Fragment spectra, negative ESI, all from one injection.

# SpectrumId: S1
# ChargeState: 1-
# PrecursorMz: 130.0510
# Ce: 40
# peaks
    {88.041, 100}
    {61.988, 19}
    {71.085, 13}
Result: Composition C5H8NO3-; not identified further. Estimated probability 1.00. RT 0.1 min.
Peaks: m/z 88.041 C3H6NO2- (C2H2O lost)

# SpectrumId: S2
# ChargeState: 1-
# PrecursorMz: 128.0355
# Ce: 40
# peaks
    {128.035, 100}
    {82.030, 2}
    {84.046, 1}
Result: Composition C5H6NO3-; not identified further. Class: Carboxylic acids and derivatives. Estimated probability 1.00. RT 0.2 min.
Peaks: m/z 82.030 C4H4NO- (CH2O2 lost) | m/z 84.046 C4H6NO- (CO2 lost) | m/z 128.035 precursor

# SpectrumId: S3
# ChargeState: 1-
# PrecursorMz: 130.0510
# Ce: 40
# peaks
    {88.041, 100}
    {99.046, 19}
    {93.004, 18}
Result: Composition C5H8NO3-; not identified further. Estimated probability 0.93. RT 0.6 min.
Peaks: m/z 88.041 C3H6NO2- (C2H2O lost)

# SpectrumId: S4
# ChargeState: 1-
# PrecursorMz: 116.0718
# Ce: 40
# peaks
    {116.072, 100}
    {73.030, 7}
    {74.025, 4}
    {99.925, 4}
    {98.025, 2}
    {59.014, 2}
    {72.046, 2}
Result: Composition C5H10NO2-; not identified further. Class: Carboxylic acids and derivatives. Estimated probability 1.00. RT 2.3 min.
Peaks: m/z 59.014 C2H3O2- (C3H7N lost) | m/z 72.046 C3H6NO- (C2H4O lost) | m/z 73.030 C3H5O2- (C2H5N lost) | m/z 74.025 C2H4NO2- (C3H6 lost) | m/z 116.072 precursor

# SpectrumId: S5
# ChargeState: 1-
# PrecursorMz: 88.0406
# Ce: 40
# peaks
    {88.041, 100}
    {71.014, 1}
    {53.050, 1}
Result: Composition C3H6NO2-; not identified further. May be an in-source fragment. Estimated probability 0.92. RT 3.6 min.
Peaks: m/z 71.014 C3H3O2- (NH3 lost) | m/z 88.041 precursor

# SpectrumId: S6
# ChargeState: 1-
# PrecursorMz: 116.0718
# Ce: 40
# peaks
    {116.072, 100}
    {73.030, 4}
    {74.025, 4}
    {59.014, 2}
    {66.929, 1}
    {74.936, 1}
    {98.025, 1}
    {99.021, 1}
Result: Composition C5H10NO2-; not identified further. Class: Carboxylic acids and derivatives. Estimated probability 1.00. RT 4.3 min.
Peaks: m/z 59.014 C2H3O2- (C3H7N lost) | m/z 73.030 C3H5O2- (C2H5N lost) | m/z 74.025 C2H4NO2- (C3H6 lost) | m/z 116.072 precursor

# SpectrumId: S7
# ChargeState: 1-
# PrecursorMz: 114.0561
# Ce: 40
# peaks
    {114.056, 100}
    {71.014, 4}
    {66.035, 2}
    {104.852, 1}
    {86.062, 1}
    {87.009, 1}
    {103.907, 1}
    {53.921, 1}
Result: Composition C5H8NO2-; not identified further. Estimated probability 0.97. RT 4.8 min.
Peaks: m/z 66.035 C4H4N- (CH4O2 lost) | m/z 71.014 C3H3O2- (C2H5N lost) | m/z 114.056 precursor

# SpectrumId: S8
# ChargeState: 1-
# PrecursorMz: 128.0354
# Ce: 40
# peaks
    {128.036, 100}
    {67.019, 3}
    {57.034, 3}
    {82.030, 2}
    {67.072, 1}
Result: Composition C5H6NO3-; not identified further. Estimated probability 0.95. RT 4.9 min.
Peaks: m/z 57.034 C3H5O- (C2HNO2 lost) | m/z 67.019 C4H3O- (CH3NO2 lost) | m/z 82.030 C4H4NO- (CH2O2 lost) | m/z 128.036 precursor

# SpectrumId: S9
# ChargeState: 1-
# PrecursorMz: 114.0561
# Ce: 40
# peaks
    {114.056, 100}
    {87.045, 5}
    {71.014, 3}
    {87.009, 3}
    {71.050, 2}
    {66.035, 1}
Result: Composition C5H8NO2-; not identified further. Estimated probability 0.93. RT 5.6 min.
Peaks: m/z 66.035 C4H4N- (CH4O2 lost) | m/z 71.014 C3H3O2- (C2H5N lost) | m/z 71.050 C4H7O- (HNCO lost) | m/z 87.045 C4H7O2- (HCN lost) | m/z 114.056 precursor

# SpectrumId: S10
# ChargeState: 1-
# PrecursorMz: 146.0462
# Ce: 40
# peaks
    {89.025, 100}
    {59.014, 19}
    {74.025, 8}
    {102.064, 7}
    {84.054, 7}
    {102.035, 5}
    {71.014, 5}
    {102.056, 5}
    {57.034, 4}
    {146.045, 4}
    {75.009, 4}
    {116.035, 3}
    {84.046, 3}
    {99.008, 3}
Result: Likely formula C5H9NO4 ([M-H]-, ion C5H8NO4-). Class: Carboxylic acids and derivatives. Estimated probability 0.97. RT 7.2 min.
Peaks: m/z 57.034 C3H5O- (C2H3NO3 lost) | m/z 59.014 C2H3O2- (C3H5NO2 lost) | m/z 71.014 C3H3O2- (C2H5NO2 lost) | m/z 74.025 C2H4NO2- (C3H4O2 lost) | m/z 89.025 C3H5O3- (C2H3NO lost) | m/z 102.056 C4H8NO2- (CO2 lost) | m/z 146.045 precursor

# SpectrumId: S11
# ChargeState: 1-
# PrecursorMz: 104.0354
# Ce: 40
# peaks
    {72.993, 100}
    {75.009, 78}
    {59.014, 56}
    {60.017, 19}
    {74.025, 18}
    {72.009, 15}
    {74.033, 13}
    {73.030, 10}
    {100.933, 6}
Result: Likely formula C3H7NO3 ([M-H]-, ion C3H6NO3-). Estimated probability 0.98. RT 7.9 min.
Peaks: m/z 59.014 C2H3O2- (CH3NO lost) | m/z 72.009 C2H2NO2- (CH4O lost) | m/z 72.993 C2HO3- (CH5N lost) | m/z 74.025 C2H4NO2- (CH2O lost) | m/z 75.009 C2H3O3- (CH3N lost)

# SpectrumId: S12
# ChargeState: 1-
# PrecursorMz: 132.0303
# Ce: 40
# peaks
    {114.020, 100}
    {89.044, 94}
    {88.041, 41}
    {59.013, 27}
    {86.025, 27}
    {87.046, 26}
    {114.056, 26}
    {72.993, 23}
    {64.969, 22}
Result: Composition C4H6NO4-; not identified further. Estimated probability 0.97. RT 8.0 min.
Peaks: m/z 59.013 C2H3O2- (C2H3NO2 lost) | m/z 72.993 C2HO3- (C2H5NO lost) | m/z 86.025 C3H4NO2- (CH2O2 lost) | m/z 88.041 C3H6NO2- (CO2 lost) | m/z 114.020 C4H4NO3- (H2O lost)

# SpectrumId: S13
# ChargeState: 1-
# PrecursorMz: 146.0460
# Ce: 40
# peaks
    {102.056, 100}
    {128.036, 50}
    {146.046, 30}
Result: [M-H]- of C5H9NO4: glutamic acid, NC(CCC(=O)O)C(=O)O. Class: Carboxylic acids and derivatives. Estimated probability 0.96. RT 8.7 min.
Peaks: m/z 102.056 C4H8NO2- (CO2 lost) | m/z 128.036 C5H6NO3- (H2O lost) | m/z 146.046 precursor
Possible structures for C5H9NO4 [M-H]- (probability): glutamic acid, NC(CCC(=O)O)C(=O)O 0.96 | not listed 0.04

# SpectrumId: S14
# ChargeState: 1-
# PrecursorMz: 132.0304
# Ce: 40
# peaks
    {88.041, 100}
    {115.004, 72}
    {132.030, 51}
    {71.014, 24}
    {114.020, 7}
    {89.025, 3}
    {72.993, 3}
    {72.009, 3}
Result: Composition C4H6NO4-; not identified further. Class: Carboxylic acids and derivatives. Estimated probability 1.00. RT 8.9 min.
Peaks: m/z 71.014 C3H3O2- (CH3NO2 lost) | m/z 88.041 C3H6NO2- (CO2 lost) | m/z 114.020 C4H4NO3- (H2O lost) | m/z 115.004 C4H3O4- (NH3 lost) | m/z 132.030 precursor

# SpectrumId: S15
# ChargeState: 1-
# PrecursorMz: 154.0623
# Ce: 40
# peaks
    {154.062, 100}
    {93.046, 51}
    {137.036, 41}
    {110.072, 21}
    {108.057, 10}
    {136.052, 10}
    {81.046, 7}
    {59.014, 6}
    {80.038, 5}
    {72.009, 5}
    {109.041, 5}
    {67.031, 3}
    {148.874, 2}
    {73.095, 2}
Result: Neutral formula C6H9N3O2 ([M-H]-); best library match histidine, SMILES NC(Cc1cnc[nH]1)C(=O)O. No standard was run, so an isomer is possible. Compound class: Organic acids and derivatives > Carboxylic acids and derivatives. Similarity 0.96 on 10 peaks. RT 9.0 min.
Peaks: m/z 67.031 C3H3N2- (C3H5NO2 lost) | m/z 72.009 C2H2NO2- (C4H6N2 lost) | m/z 80.038 C4H4N2-• | m/z 81.046 C4H5N2- (*Cc1cnc[nH]1) | m/z 93.046 C5H5N2- (CH3NO2 lost) | m/z 108.057 C5H6N3- (CH2O2 lost) | m/z 109.041 C5H5N2O- (CH3NO lost) | m/z 110.072 C5H8N3- (CO2 lost) | m/z 136.052 C6H6N3O- (H2O lost) | m/z 137.036 C6H5N2O2- (NH3 lost) | m/z 154.062 precursor

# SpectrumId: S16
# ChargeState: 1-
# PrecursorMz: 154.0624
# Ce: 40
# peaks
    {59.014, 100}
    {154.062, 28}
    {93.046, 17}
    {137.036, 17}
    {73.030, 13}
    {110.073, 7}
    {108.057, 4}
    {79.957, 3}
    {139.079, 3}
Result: Composition C6H8N3O2-; not identified further. Class: Carboxylic acids and derivatives. Estimated probability 0.99. RT 9.8 min.
Peaks: m/z 59.014 C2H3O2- (C4H5N3 lost) | m/z 73.030 C3H5O2- (C3H3N3 lost) | m/z 93.046 C5H5N2- (CH3NO2 lost) | m/z 110.073 C5H8N3- (CO2 lost) | m/z 137.036 C6H5N2O2- (NH3 lost) | m/z 154.062 precursor

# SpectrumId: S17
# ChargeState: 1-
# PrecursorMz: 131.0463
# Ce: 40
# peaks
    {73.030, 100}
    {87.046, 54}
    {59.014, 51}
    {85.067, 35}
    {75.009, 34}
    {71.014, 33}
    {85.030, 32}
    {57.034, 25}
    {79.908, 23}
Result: Likely formula C4H8N2O3 ([M-H]-, ion C4H7N2O3-). Class: Carboxylic acids and derivatives. Estimated probability 0.98. RT 10.1 min.
Peaks: m/z 57.034 C3H5O- (CH2N2O2 lost) | m/z 59.014 C2H3O2- (C2H4N2O lost) | m/z 71.014 C3H3O2- (CH4N2O lost) | m/z 73.030 C3H5O2- (CH2N2O lost) | m/z 75.009 C2H3O3- (C2H4N2 lost)

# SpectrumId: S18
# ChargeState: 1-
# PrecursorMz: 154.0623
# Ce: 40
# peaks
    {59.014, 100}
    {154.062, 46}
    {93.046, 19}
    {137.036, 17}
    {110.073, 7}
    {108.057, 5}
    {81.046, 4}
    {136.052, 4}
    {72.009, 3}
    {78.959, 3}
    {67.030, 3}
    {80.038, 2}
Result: Composition C6H8N3O2-; not identified further. Estimated probability 1.00. RT 10.3 min.
Peaks: m/z 59.014 C2H3O2- (C4H5N3 lost) | m/z 81.046 C4H5N2- (C2H3NO2 lost) | m/z 93.046 C5H5N2- (CH3NO2 lost) | m/z 108.057 C5H6N3- (CH2O2 lost) | m/z 110.073 C5H8N3- (CO2 lost) | m/z 137.036 C6H5N2O2- (NH3 lost) | m/z 154.062 precursor

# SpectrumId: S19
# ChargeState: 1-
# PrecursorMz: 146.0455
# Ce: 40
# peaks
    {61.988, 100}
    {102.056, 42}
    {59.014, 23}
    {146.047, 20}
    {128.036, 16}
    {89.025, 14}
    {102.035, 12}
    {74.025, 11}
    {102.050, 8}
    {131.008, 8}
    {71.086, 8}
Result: Composition C5H8NO4-; not identified further. Class: Carboxylic acids and derivatives. Estimated probability 1.00. RT 10.5 min.
Peaks: m/z 59.014 C2H3O2- (C3H5NO2 lost) | m/z 74.025 C2H4NO2- (C3H4O2 lost) | m/z 89.025 C3H5O3- (C2H3NO lost) | m/z 102.056 C4H8NO2- (CO2 lost) | m/z 128.036 C5H6NO3- (H2O lost) | m/z 146.047 precursor

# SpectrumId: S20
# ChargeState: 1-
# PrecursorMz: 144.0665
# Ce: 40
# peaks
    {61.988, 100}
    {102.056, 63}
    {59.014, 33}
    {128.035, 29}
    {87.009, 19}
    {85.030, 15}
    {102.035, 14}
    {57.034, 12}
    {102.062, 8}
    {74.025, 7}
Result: Ion formula probably C6H10NO3-. Estimated probability 0.82. RT 10.7 min.
Peaks: m/z 57.034 C3H5O- (C3H5NO2 lost) | m/z 59.014 C2H3O2- (C4H7NO lost) | m/z 74.025 C2H4NO2- (C4H6O lost) | m/z 85.030 C4H5O2- (C2H5NO lost) | m/z 87.009 C3H3O3- (C3H7N lost) | m/z 102.056 C4H8NO2- (C2H2O lost) | m/z 128.035 C5H6NO3- (CH4 lost)

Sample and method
Organism or sample type: Mus musculus
Instrument: Thermo Q Exactive Orbitrap
Run details: material: tumor interstitial fluid (pancreatic ductal adenocarcinoma); genotype: myeloid Arg1 knockout (LysM-Cre; Arg1fl/fl); chromatography: HILIC; XBridge Amide (100 x 4.6mm,3.5um)
Data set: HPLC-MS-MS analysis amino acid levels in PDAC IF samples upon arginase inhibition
